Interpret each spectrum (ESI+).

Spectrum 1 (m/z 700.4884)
86.0964   41 [C5H12N+], 146.9819   38 [C2H5NaO4P+], 517.4227   31 [C31H58NaO4+ loss of C5H14NO4P], 641.4149   68 [C33H63NaO8P+ loss of C3H9N], 700.4884   100 [C36H72NNaO8P+ precursor]
Annotation: Ion C36H72NNaO8P+, likely [M+Na]+ of C36H72NO8P; structure open. (p = 0.97).

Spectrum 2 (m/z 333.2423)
69.0699   31 [C5H9+], 149.1326   27 [C11H17+ loss of C10H16O3], 315.2321   100 [C21H31O2+ loss of H2O], 333.2427   30 [C21H33O3+ precursor]
Annotation: Ion formula C21H33O3+; adduct and structure open. (p = 1.00).

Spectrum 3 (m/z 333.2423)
69.0699   24 [C5H9+], 149.1326   25 [C11H17+ loss of C10H16O3], 315.2321   100 [C21H31O2+ loss of H2O], 333.2429   32 [C21H33O3+ precursor]
Annotation: Ion formula C21H33O3+; adduct and structure open. (p = 1.00).
